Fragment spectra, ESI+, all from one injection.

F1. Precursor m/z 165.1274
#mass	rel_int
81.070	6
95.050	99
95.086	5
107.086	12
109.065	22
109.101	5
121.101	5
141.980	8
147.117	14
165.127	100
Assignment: Peaks explained: 147.117 C11H15+, 109.065 C7H9O+, 95.050 C6H7O+. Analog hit: Cashmeran | CC1C(C)(C)C2=C(C(=O)CCC2)C1(C)C | [M+H]+ | delta -42.0470 | -C3H6. Ion C11H17O+, neutral C11H16O. The link is tentative. Retention 8.1 min.

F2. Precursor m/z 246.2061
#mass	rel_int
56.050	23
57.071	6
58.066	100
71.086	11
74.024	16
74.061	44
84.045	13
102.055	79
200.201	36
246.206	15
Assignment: Fragments: 102.055 C4H8NO2+, 74.061 C3H8NO+, 58.066 C3H8N+. Ion C13H28NO3+, likely [M+H]+ of C13H27NO3; structure open. Retention 8.1 min.

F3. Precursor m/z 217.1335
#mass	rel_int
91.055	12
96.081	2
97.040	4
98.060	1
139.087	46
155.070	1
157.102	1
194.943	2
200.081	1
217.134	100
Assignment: Peaks explained: 139.087 C7H11N2O+, 97.040 C4H5N2O+, 96.081 C6H10N+, 91.055 C7H7+. Ion C13H17N2O+, likely [M+H]+ of C13H16N2O; structure open. Retention 8.1 min.

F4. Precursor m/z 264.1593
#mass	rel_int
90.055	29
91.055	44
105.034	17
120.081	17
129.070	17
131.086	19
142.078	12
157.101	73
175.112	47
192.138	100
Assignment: Ion C15H22NO3+, likely [M+H]+ of C15H21NO3; structure open. Retention 8.2 min.

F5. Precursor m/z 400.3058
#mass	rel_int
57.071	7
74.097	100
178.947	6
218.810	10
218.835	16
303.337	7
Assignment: Assigned ions: 74.097 C4H12N+, 57.071 C4H9+. Composition C22H42NO5+; not identified further. Retention 8.3 min.

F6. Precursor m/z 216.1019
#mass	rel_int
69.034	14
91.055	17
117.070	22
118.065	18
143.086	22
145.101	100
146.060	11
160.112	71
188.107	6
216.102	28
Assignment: Composition C13H14NO2+; not identified further. Retention 8.3 min.

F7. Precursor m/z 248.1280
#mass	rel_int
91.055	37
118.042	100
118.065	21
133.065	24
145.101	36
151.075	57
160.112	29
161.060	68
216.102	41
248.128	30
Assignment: Assigned ions: 216.102 C13H14NO2+, 161.060 C10H9O2+, 151.075 C9H11O2+. Composition C14H18NO3+; not identified further. Retention 8.3 min.

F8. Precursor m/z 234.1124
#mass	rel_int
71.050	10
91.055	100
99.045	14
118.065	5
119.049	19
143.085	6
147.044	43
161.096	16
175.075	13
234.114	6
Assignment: Fragment formulas: 161.096 C11H13O+, 147.044 C9H7O2+, 119.049 C8H7O+, 91.055 C7H7+. Composition C13H16NO3+; not identified further. Retention 8.4 min.

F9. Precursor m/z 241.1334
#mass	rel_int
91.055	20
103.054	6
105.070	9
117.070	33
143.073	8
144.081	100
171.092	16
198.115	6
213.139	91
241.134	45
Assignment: Main product ions: 213.139 C14H17N2+, 171.092 C11H11N2+, 144.081 C10H10N+, 117.070 C9H9+, 105.070 C8H9+, 91.055 C7H7+. Composition C15H17N2O+; not identified further. Retention 8.4 min.

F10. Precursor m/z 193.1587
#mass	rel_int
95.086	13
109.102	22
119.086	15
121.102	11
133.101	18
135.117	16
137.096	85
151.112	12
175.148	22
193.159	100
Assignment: Main product ions: 137.096 C9H13O+, 109.102 C8H13+. Composition C13H21O+; not identified further. Retention 8.4 min.
Possible structures (probability): Ionone, CC(=O)C=CC1C(C)=CCCC1(C)C as [M+H]+, p=0.08; 2-(3-hydroxy-3-methylbutyl)-4,4-dimethylcyclohex-2-en-1-one, CC(C)(O)CCC1=CC(C)(C)CCC1=O as [M+H-H2O]+, p=0.04; 2-butyl-4,4-dimethyl-6-methylidenecyclohex-2-en-1-one, C=C1CC(C)(C)C=C(CCCC)C1=O as [M+H]+, p=0.03; other, p=0.85

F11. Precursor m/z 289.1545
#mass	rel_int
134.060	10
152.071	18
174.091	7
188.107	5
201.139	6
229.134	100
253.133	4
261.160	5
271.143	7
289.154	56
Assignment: Composition C16H21N2O3+; not identified further. Retention 8.4 min.

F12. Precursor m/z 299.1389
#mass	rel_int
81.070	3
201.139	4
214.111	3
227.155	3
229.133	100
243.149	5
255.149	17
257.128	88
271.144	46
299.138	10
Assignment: Composition C17H19N2O3+; not identified further. Retention 8.5 min.

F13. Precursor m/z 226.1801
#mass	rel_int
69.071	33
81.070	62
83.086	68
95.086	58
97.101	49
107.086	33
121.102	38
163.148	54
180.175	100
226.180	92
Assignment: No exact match. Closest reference: FA 13:1;O2 ([M+H-H2O]+ 227.1642), shifted by -0.9840 (+HN -O). That gives C13H24NO2+. Most simply O replaced by NH (such as acid to amide), position undetermined. The formula is firmer than the structure. Retention 8.5 min.

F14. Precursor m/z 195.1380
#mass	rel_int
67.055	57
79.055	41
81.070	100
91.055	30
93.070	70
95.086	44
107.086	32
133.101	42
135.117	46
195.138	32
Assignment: Assigned ions: 135.117 C10H15+, 93.070 C7H9+, 81.070 C6H9+, 67.055 C5H7+. Composition C12H19O2+; not identified further. Retention 8.5 min.

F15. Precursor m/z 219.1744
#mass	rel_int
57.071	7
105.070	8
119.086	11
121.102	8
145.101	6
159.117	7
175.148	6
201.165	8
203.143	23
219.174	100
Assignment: Fragments: 203.143 C14H19O+, 119.086 C9H11+. Composition C15H23O+; not identified further. Retention 8.7 min.
Possible structures for C15H24O2 [M+H-H2O]+ (probability): 3,5-Di-tert-butyl-4-hydroxybenzyl alcohol, CC(C)(C)c1cc(CO)cc(C(C)(C)C)c1O, p=0.24; Geranyl tiglate, CC=C(C)C(=O)OCC=C(C)CCC=C(C)C, p=0.06; 2,6-di-tert-butyl-4-methoxyphenol, COc1cc(C(C)(C)C)c(O)c(C(C)(C)C)c1, p=0.03; other, p=0.67

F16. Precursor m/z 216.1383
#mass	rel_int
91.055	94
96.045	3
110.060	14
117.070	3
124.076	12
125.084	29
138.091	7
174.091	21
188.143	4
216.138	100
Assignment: Fragments: 174.091 C11H12NO+, 91.055 C7H7+. Ion C14H18NO+, likely [M+H]+ of C14H17NO; structure open. Retention 8.7 min.

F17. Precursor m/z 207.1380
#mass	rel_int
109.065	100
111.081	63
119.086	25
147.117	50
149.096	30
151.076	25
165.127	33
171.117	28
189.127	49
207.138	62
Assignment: Composition C13H19O2+; not identified further. Retention 8.7 min.
Possible structures for C13H18O2 [M+H]+ (probability): 4-Oxo-b-ionone, CC(=O)C=CC1=C(C)C(=O)CCC1(C)C, p=0.06; CC1=CCC2(O1)C(C)=CC(=O)CC2(C)C, p=0.04; 3,5,5-trimethyl-4-[(E)-3-oxobut-1-enyl]cyclohex-3-en-1-one, CC(=O)C=CC1=C(C)CC(=O)CC1(C)C, p=0.04; other, p=0.86

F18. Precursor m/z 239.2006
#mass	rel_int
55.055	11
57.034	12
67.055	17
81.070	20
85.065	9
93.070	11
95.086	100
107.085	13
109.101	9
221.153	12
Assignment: Composition C15H27O2+; not identified further. Retention 8.7 min.

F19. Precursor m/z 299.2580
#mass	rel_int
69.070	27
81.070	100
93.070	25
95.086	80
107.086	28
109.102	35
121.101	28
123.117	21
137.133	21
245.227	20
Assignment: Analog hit: FA 18:2;O | [M+H]+ | delta +2.0157 | +H2. Formula C18H34O3, [M+H]+. Suggests two more hydrogens (a reduced form). The formula is firmer than the structure. Retention 8.7 min.

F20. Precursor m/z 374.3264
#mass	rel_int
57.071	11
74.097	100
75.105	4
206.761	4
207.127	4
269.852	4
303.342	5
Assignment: Composition C21H44NO4+; not identified further. Retention 8.9 min.
Possible structures for C21H40O4 [M+NH4]+ (probability): [(Z)-Octadec-9-Enyl] (2r)-2,3-Bis(Oxidanyl)propanoate, CCCCCCCCC=CCCCCCCCCOC(=O)C(O)CO, p=0.11; other, p=0.89

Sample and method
Sample origin: Oscillatoria acuminata PCC 6304
Instrument: Q Exactive HF
Extract: solid phase extraction
Setting: shaking flask culture
Material: culture supernatant
Dataset: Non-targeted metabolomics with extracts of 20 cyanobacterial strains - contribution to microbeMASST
